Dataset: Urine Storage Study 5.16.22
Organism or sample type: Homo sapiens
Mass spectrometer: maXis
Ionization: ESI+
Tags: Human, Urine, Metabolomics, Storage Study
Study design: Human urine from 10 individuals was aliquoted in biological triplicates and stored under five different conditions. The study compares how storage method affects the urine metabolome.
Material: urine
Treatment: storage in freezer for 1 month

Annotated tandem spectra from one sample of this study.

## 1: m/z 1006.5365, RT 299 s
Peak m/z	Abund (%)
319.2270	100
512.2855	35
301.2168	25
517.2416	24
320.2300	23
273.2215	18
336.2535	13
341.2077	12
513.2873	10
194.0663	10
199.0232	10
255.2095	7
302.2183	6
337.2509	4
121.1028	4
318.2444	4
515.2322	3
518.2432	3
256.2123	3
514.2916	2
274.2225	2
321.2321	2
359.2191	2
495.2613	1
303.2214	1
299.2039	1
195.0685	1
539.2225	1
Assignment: Unassigned.

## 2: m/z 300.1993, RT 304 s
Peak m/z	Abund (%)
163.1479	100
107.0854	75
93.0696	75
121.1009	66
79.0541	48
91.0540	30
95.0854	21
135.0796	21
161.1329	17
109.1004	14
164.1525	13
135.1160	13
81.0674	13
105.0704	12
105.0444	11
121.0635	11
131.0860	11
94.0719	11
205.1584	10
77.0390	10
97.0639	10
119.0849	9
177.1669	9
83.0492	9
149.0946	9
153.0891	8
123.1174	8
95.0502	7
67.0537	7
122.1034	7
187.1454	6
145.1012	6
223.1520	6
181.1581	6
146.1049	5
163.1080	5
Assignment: Ion formula probably C16H30NO2S+.
Peak formulas, by exact mass: 67.0537 C5H7+ | 77.0390 C6H5+ | 79.0541 C6H7+ | 83.0492 C5H7O+ | 91.0540 C7H7+ | 93.0696 C7H9+ | 95.0854 C7H11+ | 97.0639 C6H9O+ | 105.0704 C8H9+ | 107.0854 C8H11+ | 109.1004 C8H13+ | 119.0849 C9H11+ | 121.0635 C8H9O+ | 121.1009 C9H13+ | 123.1174 C9H15+ | 131.0860 C10H11+ | 135.0796 C9H11O+ | 135.1160 C10H15+ | 145.1012 C11H13+ | 161.1329 C12H17+ | 163.1479 C12H19+ | 181.1581 C12H21O+ | 205.1584 C14H21O+ (C2H9NOS lost)

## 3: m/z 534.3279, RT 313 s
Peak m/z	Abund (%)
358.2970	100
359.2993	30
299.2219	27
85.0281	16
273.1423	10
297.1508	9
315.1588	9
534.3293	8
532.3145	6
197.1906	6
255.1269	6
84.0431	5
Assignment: Unassigned.

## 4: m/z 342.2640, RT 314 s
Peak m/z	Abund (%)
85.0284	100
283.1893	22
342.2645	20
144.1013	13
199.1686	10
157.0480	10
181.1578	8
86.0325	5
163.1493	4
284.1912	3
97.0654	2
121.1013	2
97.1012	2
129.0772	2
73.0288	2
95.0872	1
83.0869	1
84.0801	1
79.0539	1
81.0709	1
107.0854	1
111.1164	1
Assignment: acylcarnitine; CAR 12:1; C19H35NO4; [M+H]+. The chain is known only by its carbons and double bonds.
Peak formulas, by exact mass: 85.0284 C4H5O2+ | 144.1013 C7H14NO2+ | 181.1578 C12H21O+ | 199.1686 C12H23O2+ | 283.1893 C16H27O4+ (C3H9N lost) | 342.2645 precursor

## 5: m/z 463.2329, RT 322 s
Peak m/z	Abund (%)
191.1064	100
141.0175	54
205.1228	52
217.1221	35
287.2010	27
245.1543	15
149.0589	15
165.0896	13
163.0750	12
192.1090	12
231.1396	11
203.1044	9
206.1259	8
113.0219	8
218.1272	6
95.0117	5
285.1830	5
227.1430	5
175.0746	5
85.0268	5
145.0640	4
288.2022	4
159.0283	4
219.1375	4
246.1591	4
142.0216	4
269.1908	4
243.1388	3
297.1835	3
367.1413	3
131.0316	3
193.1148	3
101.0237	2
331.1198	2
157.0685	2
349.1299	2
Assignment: Composition C25H35O8+; not identified further.
Peak formulas, by exact mass: 95.0117 C5H3O2+ | 141.0175 C6H5O4+ | 145.0640 C10H9O+ | 149.0589 C9H9O2+ | 163.0750 C10H11O2+ | 165.0896 C10H13O2+ | 175.0746 C11H11O2+ | 191.1064 C12H15O2+ | 217.1221 C14H17O2+ | 227.1430 C16H19O+ | 287.2010 C19H27O2+

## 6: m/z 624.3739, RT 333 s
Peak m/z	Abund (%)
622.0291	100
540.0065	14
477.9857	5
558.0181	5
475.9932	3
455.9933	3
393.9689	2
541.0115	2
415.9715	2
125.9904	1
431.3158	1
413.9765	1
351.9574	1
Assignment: Unknown.

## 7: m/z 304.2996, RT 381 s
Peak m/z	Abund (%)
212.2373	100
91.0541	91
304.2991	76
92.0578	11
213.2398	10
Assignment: Benzododecinium, CCCCCCCCCCCC[N+](C)(C)Cc1ccccc1 or a close isomer (C21H38N, [M]+). Class: Benzene and substituted derivatives.
Candidates for C21H38N [M]+, with the chance of each: Benzododecinium, CCCCCCCCCCCC[N+](C)(C)Cc1ccccc1 (0.97) | something else (0.03)
Peak formulas, by exact mass: 91.0541 C7H7+ | 212.2373 C14H30N+ (C7H8 lost) | 304.2991 precursor
